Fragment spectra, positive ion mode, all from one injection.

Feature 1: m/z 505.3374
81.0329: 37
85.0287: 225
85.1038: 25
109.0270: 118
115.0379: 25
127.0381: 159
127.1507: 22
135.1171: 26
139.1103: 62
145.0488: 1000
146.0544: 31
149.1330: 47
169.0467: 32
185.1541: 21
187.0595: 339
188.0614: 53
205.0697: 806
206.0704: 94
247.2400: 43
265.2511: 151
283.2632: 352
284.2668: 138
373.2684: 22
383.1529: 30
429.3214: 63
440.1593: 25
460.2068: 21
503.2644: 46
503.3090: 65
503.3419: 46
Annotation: C26H49O9+; most likely C26H48O9 as [M+H]+. No structure assigned. Likely class: Fatty Acyls. Estimated probability 0.98. RT = 344 s.
Peaks: m/z 429.3214 C24H45O6+ (C2H4O3 lost) | m/z 283.2632 C18H35O2+ | m/z 265.2511 C18H33O+ | m/z 205.0697 C8H13O6+ | m/z 187.0595 C8H11O5+ | m/z 149.1330 C11H17+ | m/z 145.0488 C6H9O4+ | m/z 127.0381 C6H7O3+ | m/z 85.0287 C4H5O2+

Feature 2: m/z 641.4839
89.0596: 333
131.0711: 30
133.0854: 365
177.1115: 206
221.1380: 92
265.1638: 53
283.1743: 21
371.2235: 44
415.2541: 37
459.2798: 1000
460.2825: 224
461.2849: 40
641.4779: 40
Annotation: C33H69O11+; most likely C33H68O11 as [M+H]+. No structure assigned. Likely class: Organooxygen compounds. Estimated probability 0.94. RT = 398 s.
Peaks: m/z 641.4779 C33H69O11+ (precursor) | m/z 459.2798 C20H43O11+ | m/z 265.1638 C12H25O6+ | m/z 221.1380 C10H21O5+ | m/z 177.1115 C8H17O4+ | m/z 133.0854 C6H13O3+ | m/z 89.0596 C4H9O2+
Ranked candidates for C33H68O11 [M+H]+: 0.24 CCCCCCCCCCCC(C)OCCOCCOCCOCCOCCOCCOCCOCCOCCOCCO | 0.04 C13-Alcohol-10-ethoxylate, CCCCCCCCCCCCCOCCOCCOCCOCCOCCOCCOCCOCCOCCOCCO | 0.72 not listed

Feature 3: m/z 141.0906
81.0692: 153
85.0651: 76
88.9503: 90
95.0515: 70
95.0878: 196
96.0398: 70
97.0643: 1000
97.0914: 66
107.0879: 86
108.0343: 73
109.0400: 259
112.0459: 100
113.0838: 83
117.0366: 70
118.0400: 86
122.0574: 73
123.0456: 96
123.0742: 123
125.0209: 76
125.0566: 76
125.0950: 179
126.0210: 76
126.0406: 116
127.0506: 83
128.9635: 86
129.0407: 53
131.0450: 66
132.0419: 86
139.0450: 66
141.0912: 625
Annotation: The ion is C8H13O2+. Estimated probability 0.94. RT = 59 s.
Peaks: m/z 141.0912 C8H13O2+ (precursor) | m/z 97.0643 C6H9O+ (C2H4O lost) | m/z 85.0651 C5H9O+ (C3H4O lost) | m/z 81.0692 C6H9+ (C2H4O2 lost)

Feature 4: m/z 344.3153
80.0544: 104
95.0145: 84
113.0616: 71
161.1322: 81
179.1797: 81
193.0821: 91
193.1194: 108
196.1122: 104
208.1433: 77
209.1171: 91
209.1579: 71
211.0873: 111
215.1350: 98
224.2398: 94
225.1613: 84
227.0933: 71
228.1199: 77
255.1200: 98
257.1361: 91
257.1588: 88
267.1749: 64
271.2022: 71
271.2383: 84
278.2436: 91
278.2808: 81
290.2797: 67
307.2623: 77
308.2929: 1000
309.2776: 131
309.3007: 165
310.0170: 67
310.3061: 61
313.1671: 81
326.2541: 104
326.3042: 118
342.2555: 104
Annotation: The ion is C20H42NO3+. Estimated probability 0.99. RT = 322 s.
Peaks: m/z 326.3042 C20H40NO2+ (H2O lost) | m/z 309.2776 C20H37O2+ (H2O + NH3 lost) | m/z 308.2929 C20H38NO+ (2 H2O lost) | m/z 179.1797 C13H23+ | m/z 161.1322 C12H17+

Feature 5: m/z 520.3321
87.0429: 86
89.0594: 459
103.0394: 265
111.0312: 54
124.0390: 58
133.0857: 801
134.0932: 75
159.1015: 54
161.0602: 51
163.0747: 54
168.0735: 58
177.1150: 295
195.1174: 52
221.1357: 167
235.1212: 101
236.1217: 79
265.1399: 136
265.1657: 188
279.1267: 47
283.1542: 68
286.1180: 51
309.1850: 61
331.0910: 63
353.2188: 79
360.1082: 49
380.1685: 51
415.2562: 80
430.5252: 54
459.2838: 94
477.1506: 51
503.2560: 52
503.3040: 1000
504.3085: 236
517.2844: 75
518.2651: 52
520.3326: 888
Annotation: The ion is C22H50NO12+. Likely class: Organooxygen compounds. Estimated probability 1.00. RT = 160 s.
Peaks: m/z 520.3326 C22H50NO12+ (precursor) | m/z 503.3040 C22H47O12+ (NH3 lost) | m/z 283.1542 C15H23O5+ | m/z 265.1657 C15H23NO3+• | m/z 177.1150 C11H15NO+• | m/z 163.0747 C10H11O2+ | m/z 161.0602 C10H9O2+ | m/z 159.1015 C8H15O3+ | m/z 133.0857 C6H13O3+ | m/z 103.0394 C4H7O3+ | m/z 89.0594 C4H9O2+ | m/z 87.0429 C4H7O2+

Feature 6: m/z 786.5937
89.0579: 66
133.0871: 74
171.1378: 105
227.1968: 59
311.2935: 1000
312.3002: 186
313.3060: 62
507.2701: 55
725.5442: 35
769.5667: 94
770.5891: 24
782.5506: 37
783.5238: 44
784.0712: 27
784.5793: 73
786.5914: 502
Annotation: C40H84NO13+; most likely C40H80O13 as [M+NH4]+. No structure assigned. Estimated probability 0.92. RT = 472 s.
Peaks: m/z 786.5914 C40H84NO13+ (precursor) | m/z 769.5667 C40H81O13+ (NH3 lost) | m/z 311.2935 C20H39O2+ | m/z 171.1378 C10H19O2+
Ranked candidates for C40H80O13 [M+NH4]+: 0.50 CCCCCCCCCCCCCCCCCC(=O)OCCOCCOCCOCCOCCOCCOCCOCCOCCOCCOCCO | 0.03 CC(C)CCCCCCCCCCCCCCC(=O)OCCOCCOCCOCCOCCOCCOCCOCCOCCOCCOCCO (in silico) | 0.47 not listed

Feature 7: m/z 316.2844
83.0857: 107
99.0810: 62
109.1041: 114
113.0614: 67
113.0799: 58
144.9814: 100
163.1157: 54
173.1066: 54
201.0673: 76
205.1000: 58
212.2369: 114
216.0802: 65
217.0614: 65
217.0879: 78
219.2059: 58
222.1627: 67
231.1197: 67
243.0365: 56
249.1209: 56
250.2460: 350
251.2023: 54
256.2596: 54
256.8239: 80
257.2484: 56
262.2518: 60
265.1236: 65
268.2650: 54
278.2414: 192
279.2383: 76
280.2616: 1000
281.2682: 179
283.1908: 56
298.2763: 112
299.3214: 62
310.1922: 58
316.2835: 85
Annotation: The ion is C18H38NO3+. Estimated probability 0.98. RT = 286 s.
Peaks: m/z 280.2616 C18H34NO+ (2 H2O lost) | m/z 262.2518 C18H32N+ (3 H2O lost) | m/z 212.2369 C14H30N+ | m/z 99.0810 C6H11O+ | m/z 83.0857 C6H11+

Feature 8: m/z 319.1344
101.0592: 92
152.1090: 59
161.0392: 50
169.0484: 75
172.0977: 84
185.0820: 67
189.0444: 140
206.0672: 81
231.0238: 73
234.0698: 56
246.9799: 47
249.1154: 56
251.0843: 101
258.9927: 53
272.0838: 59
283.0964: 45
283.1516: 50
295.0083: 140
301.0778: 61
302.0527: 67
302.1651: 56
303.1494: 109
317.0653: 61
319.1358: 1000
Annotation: No annotation. RT = 94 s
